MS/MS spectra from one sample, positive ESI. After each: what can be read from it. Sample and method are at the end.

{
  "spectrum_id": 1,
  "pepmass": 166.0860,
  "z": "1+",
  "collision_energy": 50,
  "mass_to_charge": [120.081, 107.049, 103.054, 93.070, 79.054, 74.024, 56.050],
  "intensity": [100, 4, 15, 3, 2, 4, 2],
  "assignment": ["C8H10N+ loss of CH2O2", "C7H7O+ loss of C2H5NO", "C8H7+ loss of CH5NO2", "C7H9+ loss of C2H3NO2", "C6H7+ loss of C3H5NO2", "", ""]
}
Neutral formula C9H11NO2 ([M+H]+); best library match Phenylalanine, SMILES NC(Cc1ccccc1)C(=O)O. Compound class: Organic acids and derivatives > Carboxylic acids and derivatives. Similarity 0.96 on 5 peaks. Elutes at 538 s.

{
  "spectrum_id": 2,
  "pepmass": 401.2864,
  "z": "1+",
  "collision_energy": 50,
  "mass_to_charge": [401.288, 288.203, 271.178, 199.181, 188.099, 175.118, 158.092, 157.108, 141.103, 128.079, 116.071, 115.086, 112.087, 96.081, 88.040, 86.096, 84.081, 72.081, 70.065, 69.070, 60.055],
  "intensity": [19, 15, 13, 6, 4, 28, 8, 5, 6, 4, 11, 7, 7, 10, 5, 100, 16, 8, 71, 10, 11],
  "assignment": ["precursor", "C12H26N5O3+", "", "C11H23N2O+", "", "C6H15N4O2+", "C6H12N3O2+", "C6H13N4O+", "C7H13N2O+", "", "C5H10NO2+", "C5H11N2O+", "C5H10N3+", "C6H10N+", "C3H6NO2+", "C5H12N+", "C5H10N+", "C4H10N+", "C4H8N+", "C5H9+", ""]
}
isoleucylleucylarginine, CCC(C)C(N)C(=O)NC(CC(C)C)C(=O)NC(CCCN=C(N)N)C(=O)O or a close isomer (C18H36N6O4, [M+H]+). Class: Polypeptides. Elutes at 535 s.

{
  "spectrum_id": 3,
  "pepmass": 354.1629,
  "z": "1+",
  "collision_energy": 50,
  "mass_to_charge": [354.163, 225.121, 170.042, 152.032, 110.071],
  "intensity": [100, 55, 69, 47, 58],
  "assignment": ["precursor", "C9H18N2NaO3+", "C5H9NNaO4+", "C5H7NNaO3+", "C5H8N3+"]
}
Ion C14H25N3NaO6+, likely [M+Na]+ of C14H25N3O6; structure open. Elutes at 535 s.

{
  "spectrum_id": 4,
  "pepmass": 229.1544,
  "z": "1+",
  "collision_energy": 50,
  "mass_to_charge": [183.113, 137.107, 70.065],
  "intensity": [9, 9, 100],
  "assignment": ["C9H15N2O2+ loss of C2H6O", "C8H13N2+ loss of C3H8O3", "C4H8N+"]
}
Composition C11H21N2O3+; not identified further. Class: Carboxylic acids and derivatives. Possibly formed in the source. Elutes at 538 s.

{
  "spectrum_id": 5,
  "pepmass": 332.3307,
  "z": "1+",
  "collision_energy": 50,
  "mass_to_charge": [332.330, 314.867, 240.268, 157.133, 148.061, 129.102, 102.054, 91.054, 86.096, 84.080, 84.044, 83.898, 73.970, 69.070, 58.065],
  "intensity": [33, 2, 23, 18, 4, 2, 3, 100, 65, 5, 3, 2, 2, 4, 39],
  "assignment": ["precursor", "", "C16H34N+ loss of C7H8", "", "", "", "", "C7H7+", "C5H12N+", "C5H10N+", "", "", "", "C5H9+", "C3H8N+"]
}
Benzyl-dimethyl-tetradecylammonium, CCCCCCCCCCCCCC[N+](C)(C)Cc1ccccc1 or a close isomer (C23H42N, [M]+). Elutes at 538 s.
Structure candidates for C23H42N [M]+, most likely first: Benzyl-dimethyl-tetradecylammonium, CCCCCCCCCCCCCC[N+](C)(C)Cc1ccccc1 0.95 | other 0.05

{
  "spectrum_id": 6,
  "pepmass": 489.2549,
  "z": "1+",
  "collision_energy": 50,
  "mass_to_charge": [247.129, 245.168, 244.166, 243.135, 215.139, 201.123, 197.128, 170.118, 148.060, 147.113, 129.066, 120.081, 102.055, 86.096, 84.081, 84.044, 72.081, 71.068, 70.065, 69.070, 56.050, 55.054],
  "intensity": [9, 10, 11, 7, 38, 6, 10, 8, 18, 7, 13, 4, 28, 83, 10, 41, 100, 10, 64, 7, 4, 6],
  "assignment": ["C10H19N2O5+", "", "", "", "C10H19N2O3+", "C9H17N2O3+", "C10H17N2O2+", "C9H16NO2+", "C5H10NO4+", "C6H15N2O2+", "C5H9N2O2+", "C8H10N+", "C4H8NO2+", "C5H12N+", "C5H10N+", "C4H6NO+", "C4H10N+", "", "C4H8N+", "C5H9+", "C3H6N+", "C4H7+"]
}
Composition C21H37N4O9+; not identified further. Class: Polypeptides. Elutes at 536 s.

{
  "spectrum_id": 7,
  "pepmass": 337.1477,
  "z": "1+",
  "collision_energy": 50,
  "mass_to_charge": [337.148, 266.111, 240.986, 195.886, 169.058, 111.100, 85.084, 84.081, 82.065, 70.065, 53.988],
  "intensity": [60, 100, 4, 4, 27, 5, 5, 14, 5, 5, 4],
  "assignment": ["precursor", "C10H17N3NaO4+ loss of C3H5NO", "", "", "C5H10N2NaO3+", "", "", "C5H10N+", "C5H8N+", "C4H8N+", ""]
}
Ion C13H22N4NaO5+, likely [M+Na]+ of C13H22N4O5; structure open. Elutes at 538 s.
Structure candidates for C13H22N4O5 [M+Na]+, most likely first: CC(NC(=O)C1CCCN1C(=O)C(C)NC(=O)CN)C(=O)O 0.22 | CC(N)C(=O)NCC(=O)N1CCCC1C(=O)NC(C)C(=O)O (in silico) 0.04 | other 0.74

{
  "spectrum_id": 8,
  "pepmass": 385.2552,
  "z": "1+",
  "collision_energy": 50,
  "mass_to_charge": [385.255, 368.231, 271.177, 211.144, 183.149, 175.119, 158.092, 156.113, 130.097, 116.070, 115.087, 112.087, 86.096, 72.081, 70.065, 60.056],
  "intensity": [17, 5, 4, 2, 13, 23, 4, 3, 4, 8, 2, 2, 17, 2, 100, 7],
  "assignment": ["precursor", "", "", "", "C10H19N2O+", "C6H15N4O2+", "", "", "", "C5H10NO2+", "", "", "C5H12N+", "", "C4H8N+", ""]
}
Ion C17H33N6O4+, likely [M+H]+ of C17H32N6O4; structure open. Class: Polypeptides. Elutes at 537 s.
Structure candidates for C17H32N6O4 [M+H]+, most likely first: prolylisoleucylarginine, CCC(C)C(NC(=O)C1CCCN1)C(=O)NC(CCCN=C(N)N)C(=O)O 0.34 | Pro-Leu-Arg, CC(C)CC(NC(=O)C1CCCN1)C(=O)NC(CCCN=C(N)N)C(=O)O 0.05 | other 0.61

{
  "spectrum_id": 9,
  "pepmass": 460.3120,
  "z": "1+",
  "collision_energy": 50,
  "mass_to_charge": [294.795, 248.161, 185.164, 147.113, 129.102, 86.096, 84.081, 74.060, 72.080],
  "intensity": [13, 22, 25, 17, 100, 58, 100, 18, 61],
  "assignment": ["", "C10H22N3O4+", "C10H21N2O+", "C6H15N2O2+", "C6H13N2O+", "C5H12N+", "C5H10N+", "C3H8NO+", "C4H10N+"]
}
Ion C21H42N5O6+, likely [M+H]+ of C21H41N5O6; structure open. Class: Polypeptides. Elutes at 537 s.
Structure candidates for C21H41N5O6 [M+H]+, most likely first: CCC(C)C(NC(=O)C(N)C(C)C)C(=O)NC(C(=O)NC(CCCCN)C(=O)O)C(C)O (in silico) 0.14 | other 0.86

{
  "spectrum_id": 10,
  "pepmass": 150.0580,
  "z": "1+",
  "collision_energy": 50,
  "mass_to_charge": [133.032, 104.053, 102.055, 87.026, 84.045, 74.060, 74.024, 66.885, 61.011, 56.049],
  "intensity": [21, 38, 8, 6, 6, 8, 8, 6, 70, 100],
  "assignment": ["C5H9O2S+ loss of NH3", "C4H10NS+ loss of CH2O2", "C4H8NO2+ loss of CH4S", "C4H7S+ loss of CH5NO2", "C4H6NO+ loss of CH6OS", "C3H8NO+ loss of C2H4OS", "C2H4NO2+ loss of C3H8S", "", "C2H5S+ loss of C3H7NO2", "C3H6N+ loss of C2H6O2S"]
}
Methionine, C5H11NO2S, [M+H]+, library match (level 2). SMILES CSCCC(N)C(=O)O A positional isomer or stereoisomer could give the same spectrum. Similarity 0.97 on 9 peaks. Elutes at 539 s.

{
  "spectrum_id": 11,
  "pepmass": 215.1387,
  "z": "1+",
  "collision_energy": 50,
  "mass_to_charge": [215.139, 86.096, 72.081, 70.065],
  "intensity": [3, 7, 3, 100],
  "assignment": ["precursor", "C5H12N+", "", "C4H8N+"]
}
Composition C10H19N2O3+; not identified further. Class: Carboxylic acids and derivatives. Elutes at 535 s.

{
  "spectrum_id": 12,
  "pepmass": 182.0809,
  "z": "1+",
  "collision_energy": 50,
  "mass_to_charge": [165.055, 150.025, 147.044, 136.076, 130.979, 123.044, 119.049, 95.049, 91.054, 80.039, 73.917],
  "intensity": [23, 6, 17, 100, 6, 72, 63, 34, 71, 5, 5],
  "assignment": ["C9H9O3+ loss of NH3", "", "C9H7O2+ loss of H2O + NH3", "C8H10NO+ loss of CH2O2", "", "C7H7O2+ loss of C2H5NO", "C8H7O+ loss of CH5NO2", "C6H7O+ loss of C3H5NO2", "C7H7+ loss of C2H5NO3", "", ""]
}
Tyrosine, C9H11NO3, [M+H]+, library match (level 2). SMILES c1cc(CC(N)C(=O)O)ccc1O. (Carboxylic acids and derivatives). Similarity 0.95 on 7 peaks. Elutes at 536 s.

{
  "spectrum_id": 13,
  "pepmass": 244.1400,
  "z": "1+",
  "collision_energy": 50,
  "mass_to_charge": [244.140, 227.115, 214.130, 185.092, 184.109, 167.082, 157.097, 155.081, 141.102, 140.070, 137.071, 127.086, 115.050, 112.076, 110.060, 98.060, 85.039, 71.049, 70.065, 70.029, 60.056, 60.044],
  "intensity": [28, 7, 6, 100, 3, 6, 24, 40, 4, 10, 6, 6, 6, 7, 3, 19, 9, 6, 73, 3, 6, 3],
  "assignment": ["precursor", "", "C8H16N5O2+ loss of CH2O", "C8H13N2O3+ loss of CH5N3", "", "C8H11N2O2+ loss of CH7N3O", "C7H13N2O2+ loss of C2H5N3O", "C7H11N2O2+ loss of C2H7N3O", "", "C7H10NO2+", "C7H9N2O+", "C6H11N2O+", "C4H7N2O2+", "C6H10NO+", "", "C5H8NO+", "C3H5N2O+", "C4H7O+", "C4H8N+", "", "", ""]
}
Ion C9H18N5O3+, likely [M+H]+ of C9H17N5O3; structure open. Elutes at 539 s.

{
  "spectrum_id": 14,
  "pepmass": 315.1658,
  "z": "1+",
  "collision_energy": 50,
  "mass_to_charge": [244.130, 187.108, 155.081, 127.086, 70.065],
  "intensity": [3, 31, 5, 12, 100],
  "assignment": ["", "C8H15N2O3+", "C7H11N2O2+", "C6H11N2O+", "C4H8N+"]
}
Ion C13H23N4O5+, likely [M+H]+ of C13H22N4O5; structure open. Class: Polypeptides. Elutes at 539 s.
Structure candidates for C13H22N4O5 [M+H]+, most likely first: CC(N)C(=O)NCC(=O)N1CCCC1C(=O)NC(C)C(=O)O (in silico) 0.21 | other 0.79

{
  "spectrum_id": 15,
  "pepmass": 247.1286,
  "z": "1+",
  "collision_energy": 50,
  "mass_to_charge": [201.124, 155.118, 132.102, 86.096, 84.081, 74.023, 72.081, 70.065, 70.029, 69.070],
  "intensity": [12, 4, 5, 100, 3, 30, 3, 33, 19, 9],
  "assignment": ["C9H17N2O3+ loss of CH2O2", "", "C6H14NO2+", "C5H12N+", "C5H10N+", "C2H4NO2+", "C4H10N+", "", "C3H4NO+", "C5H9+"]
}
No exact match. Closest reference: gamma-Glutamyl-2-aminobutyric acid, CCC(NC(=O)CCC(N)C(=O)O)C(=O)O ([M+H]+ 233.1132), shifted by +14.0157 (+CH2). Ion C10H19N2O5+, neutral C10H18N2O5. Treat the relationship as a lead only. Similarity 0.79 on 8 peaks. Elutes at 538 s.

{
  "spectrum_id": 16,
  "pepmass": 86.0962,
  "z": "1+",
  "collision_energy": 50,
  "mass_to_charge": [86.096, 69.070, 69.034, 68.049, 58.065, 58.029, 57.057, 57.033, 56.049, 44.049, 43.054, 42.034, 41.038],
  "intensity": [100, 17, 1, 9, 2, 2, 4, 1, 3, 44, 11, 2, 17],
  "assignment": ["precursor", "C5H9+ loss of NH3", "", "", "", "", "", "", "C3H6N+ loss of C2H6", "C2H6N+ loss of C3H6", "C3H7+ loss of C2H5N", "C2H4N+ loss of C3H8", "C3H5+ loss of C2H7N"]
}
Composition C5H12N+; not identified further. Elutes at 538 s.

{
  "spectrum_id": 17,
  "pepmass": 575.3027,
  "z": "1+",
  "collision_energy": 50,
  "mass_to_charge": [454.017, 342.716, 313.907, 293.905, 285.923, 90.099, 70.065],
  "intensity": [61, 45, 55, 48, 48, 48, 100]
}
Unknown. Elutes at 536 s.

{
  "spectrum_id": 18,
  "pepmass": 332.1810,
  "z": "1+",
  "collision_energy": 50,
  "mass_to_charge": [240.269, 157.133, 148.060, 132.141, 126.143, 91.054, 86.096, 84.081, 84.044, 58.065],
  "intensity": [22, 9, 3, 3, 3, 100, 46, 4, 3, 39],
  "assignment": ["", "C8H17N2O+", "", "", "", "C7H7+", "C5H12N+", "", "", "C3H8N+"]
}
Ion C14H26N3O6+, likely [M+H]+ of C14H25N3O6; structure open. Elutes at 539 s.
Structure candidates for C14H25N3O6 [M+H]+, most likely first: Ile-Ala-Glu, CCC(C)C(N)C(=O)NC(C)C(=O)NC(CCC(=O)O)C(=O)O 0.27 | Ala-Ile-Glu, CCC(C)C(NC(=O)C(C)N)C(=O)NC(CCC(=O)O)C(=O)O 0.13 | other 0.60

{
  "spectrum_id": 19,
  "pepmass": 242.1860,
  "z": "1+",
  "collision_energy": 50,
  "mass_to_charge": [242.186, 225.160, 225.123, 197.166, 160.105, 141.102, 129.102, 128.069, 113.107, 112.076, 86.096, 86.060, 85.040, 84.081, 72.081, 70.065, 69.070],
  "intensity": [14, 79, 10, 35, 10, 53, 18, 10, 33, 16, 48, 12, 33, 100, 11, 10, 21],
  "assignment": ["precursor", "C12H21N2O2+ loss of NH3", "", "", "", "C7H13N2O+", "C6H13N2O+", "", "C6H13N2+", "C6H10NO+", "C5H12N+", "C4H8NO+", "C3H5N2O+", "C5H10N+", "C4H10N+", "C4H8N+", "C5H9+"]
}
Ion C12H24N3O2+, likely [M+H]+ of C12H23N3O2; structure open. Elutes at 538 s.
Structure candidates for C12H23N3O2 [M+H]+, most likely first: 3-(4-aminobutyl)-6-(2-methylpropyl)piperazine-2,5-dione, CC(C)CC1NC(=O)C(CCCCN)NC1=O 0.23 | 3-(4-aminobutyl)-6-[(2S)-butan-2-yl]piperazine-2,5-dione, CCC(C)C1NC(=O)C(CCCCN)NC1=O (in silico) 0.04 | other 0.73

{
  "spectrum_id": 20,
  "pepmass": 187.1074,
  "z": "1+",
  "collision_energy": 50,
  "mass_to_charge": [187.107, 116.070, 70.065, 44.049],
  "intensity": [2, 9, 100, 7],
  "assignment": ["precursor", "C5H10NO2+ loss of C3H5NO", "C4H8N+", "C2H6N+"]
}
Composition C8H15N2O3+; not identified further. Class: Carboxylic acids and derivatives. Possibly formed in the source. Elutes at 537 s.

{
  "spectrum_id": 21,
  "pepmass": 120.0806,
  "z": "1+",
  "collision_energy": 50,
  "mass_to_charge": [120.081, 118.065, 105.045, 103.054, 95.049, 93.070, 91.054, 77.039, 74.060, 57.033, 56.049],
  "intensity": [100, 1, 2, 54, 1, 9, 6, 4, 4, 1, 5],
  "assignment": ["precursor", "", "", "C8H7+ loss of NH3", "", "C7H9+ loss of HCN", "C7H7+ loss of CH3N", "C6H5+ loss of C2H5N", "", "", "C3H6N+ loss of C5H4"]
}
Composition C8H10N+; not identified further. Possibly formed in the source. Elutes at 537 s.

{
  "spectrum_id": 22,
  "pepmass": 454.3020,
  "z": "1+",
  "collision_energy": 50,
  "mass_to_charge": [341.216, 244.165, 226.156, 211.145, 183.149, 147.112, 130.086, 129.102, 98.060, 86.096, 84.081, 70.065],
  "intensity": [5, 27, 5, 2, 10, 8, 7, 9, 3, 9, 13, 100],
  "assignment": ["", "C11H22N3O3+", "C11H20N3O2+", "", "C10H19N2O+", "C6H15N2O2+", "C6H12NO2+", "C6H13N2O+", "", "C5H12N+", "C5H10N+", "C4H8N+"]
}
Ion C22H40N5O5+, likely [M+H]+ of C22H39N5O5; structure open. Class: Polypeptides. Elutes at 536 s.
Structure candidates for C22H39N5O5 [M+H]+, most likely first: CCC(C)C(N)C(=O)N1CCCC1C(=O)N1CCCC1C(=O)NC(CCCCN)C(=O)O (in silico) 0.20 | other 0.80

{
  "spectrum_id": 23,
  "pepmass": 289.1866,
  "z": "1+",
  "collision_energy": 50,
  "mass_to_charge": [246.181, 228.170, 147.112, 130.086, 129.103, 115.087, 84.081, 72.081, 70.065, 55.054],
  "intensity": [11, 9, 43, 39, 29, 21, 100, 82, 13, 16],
  "assignment": ["C11H24N3O3+ loss of HNCO", "C11H22N3O2+ loss of CH3NO2", "C6H15N2O2+", "C6H12NO2+", "C6H13N2O+", "C5H11N2O+", "C5H10N+", "C4H10N+", "C4H8N+", "C4H7+"]
}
Ion C12H25N4O4+, likely [M+H]+ of C12H24N4O4; structure open. Class: Carboxylic acids and derivatives. Elutes at 537 s.
Structure candidates for C12H24N4O4 [M+H]+, most likely first: CC(C)C(NC(N)=O)C(=O)NC(CCCCN)C(=O)O (in silico) 0.15 | other 0.85

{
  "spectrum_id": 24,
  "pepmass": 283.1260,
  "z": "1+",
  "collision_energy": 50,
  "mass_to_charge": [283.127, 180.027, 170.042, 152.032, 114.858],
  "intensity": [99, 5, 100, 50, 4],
  "assignment": ["precursor", "C6H7NNaO4+", "C5H9NNaO4+", "C5H7NNaO3+", ""]
}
Ion C11H20N2NaO5+, likely [M+Na]+ of C11H20N2O5; structure open. Class: Carboxylic acids and derivatives. Elutes at 536 s.
Structure candidates for C11H20N2O5 [M+Na]+, most likely first: Leu-Glu, CC(C)CC(N)C(=O)NC(CCC(=O)O)C(=O)O 0.12 | Isoleucylglutamate, CCC(C)C(N)C(=O)NC(CCC(=O)O)C(=O)O 0.04 | other 0.84

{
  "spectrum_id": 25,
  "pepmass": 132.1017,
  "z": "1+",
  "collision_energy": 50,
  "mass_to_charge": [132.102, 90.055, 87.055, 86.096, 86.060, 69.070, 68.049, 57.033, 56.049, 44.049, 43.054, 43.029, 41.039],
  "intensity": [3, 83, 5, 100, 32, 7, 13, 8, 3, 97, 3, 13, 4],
  "assignment": ["precursor", "C3H8NO2+ loss of C3H6", "", "C5H12N+ loss of CH2O2", "C4H8NO+ loss of C2H6O", "C5H9+ loss of CH5NO2", "C4H6N+ loss of C2H8O2", "C3H5O+ loss of C3H9NO", "", "C2H6N+ loss of C4H8O2", "", "", "C3H5+ loss of C3H9NO2"]
}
Composition C6H14NO2+; not identified further. Class: Carboxylic acids and derivatives. Possibly formed in the source. Elutes at 536 s.

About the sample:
Organism: Escherichia coli
Instrument: Thermo Orbitrap Exploris 240
Treatment: untreated growth control
Time: 4 h
Material: culture supernatant
Strain: clinical isolate
Data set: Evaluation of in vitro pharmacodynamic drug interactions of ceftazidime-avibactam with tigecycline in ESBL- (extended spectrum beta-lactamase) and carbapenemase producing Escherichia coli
